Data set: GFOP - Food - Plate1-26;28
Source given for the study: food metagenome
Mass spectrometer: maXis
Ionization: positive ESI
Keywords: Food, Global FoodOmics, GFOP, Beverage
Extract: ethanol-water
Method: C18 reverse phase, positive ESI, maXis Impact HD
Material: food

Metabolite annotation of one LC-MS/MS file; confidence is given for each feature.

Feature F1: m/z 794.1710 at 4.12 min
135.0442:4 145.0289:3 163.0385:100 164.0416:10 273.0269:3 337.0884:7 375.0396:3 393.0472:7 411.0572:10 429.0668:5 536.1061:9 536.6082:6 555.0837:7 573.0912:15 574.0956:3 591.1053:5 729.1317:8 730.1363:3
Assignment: Unassigned.

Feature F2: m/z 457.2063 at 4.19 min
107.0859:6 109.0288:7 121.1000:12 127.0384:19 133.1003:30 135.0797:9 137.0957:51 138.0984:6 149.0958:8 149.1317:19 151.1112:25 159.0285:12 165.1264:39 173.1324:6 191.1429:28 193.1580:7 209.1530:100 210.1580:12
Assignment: Composition C22H33O10+; not identified further.
Fragment ions: 107.0859: C8H11+; 109.0288: C6H5O2+; 121.1000: C9H13+; 127.0384: C6H7O3+; 133.1003: C10H13+; 135.0797: C9H11O+; 137.0957: C9H13O+; 149.0958: C10H13O+; 149.1317: C11H17+; 151.1112: C10H15O+; 159.0285: C6H7O5+; 165.1264: C11H17O+; 173.1324: C13H17+; 191.1429: C13H19O+; 193.1580: C13H21O+; 209.1530: C13H21O2+

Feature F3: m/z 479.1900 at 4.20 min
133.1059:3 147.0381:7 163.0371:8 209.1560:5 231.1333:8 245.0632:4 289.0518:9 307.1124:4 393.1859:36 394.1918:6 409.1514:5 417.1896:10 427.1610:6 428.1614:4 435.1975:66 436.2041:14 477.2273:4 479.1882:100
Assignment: Ion C22H32NaO10+, likely [M+Na]+ of C22H32O10; structure open.
Fragment ions: 163.0371: C7H8NaO3+; 231.1333: C13H20NaO2+; 245.0632: C8H14NaO7+; 289.0518: C9H14NaO9+; 307.1124: C14H20NaO6+; 393.1859: C19H30NaO7+ loss of C3H2O3; 409.1514: C20H25O9+ loss of C2H7NaO; 417.1896: C21H30NaO7+ loss of CH2O3; 427.1610: C20H27O10+ loss of C2H5Na; 435.1975: C21H32NaO8+ loss of CO2; 479.1882: precursor
Possible structures for C22H32O10 [M+Na]+ (probability): CC1=CC(=O)CC(C)(C)C1C=CC(C)OC1OC(COC(=O)CC(=O)O)C(O)C(O)C1O (in silico) (19%); something else (81%)

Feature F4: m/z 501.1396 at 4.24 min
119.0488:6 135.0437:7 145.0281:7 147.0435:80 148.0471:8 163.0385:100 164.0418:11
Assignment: Composition C25H25O11+; not identified further. Class: Organooxygen compounds.
Fragment ions: 119.0488: C8H7O+; 135.0437: C8H7O2+; 145.0281: C9H5O2+; 147.0435: C9H7O2+; 163.0385: C9H7O3+

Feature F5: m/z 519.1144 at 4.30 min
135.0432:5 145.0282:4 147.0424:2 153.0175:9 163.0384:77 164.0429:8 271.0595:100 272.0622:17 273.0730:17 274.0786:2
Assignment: Composition C24H23O13+; not identified further.
Fragment ions: 135.0432: C8H7O2+; 145.0282: C9H5O2+; 153.0175: C7H5O4+; 163.0384: C9H7O3+; 271.0595: C15H11O5+
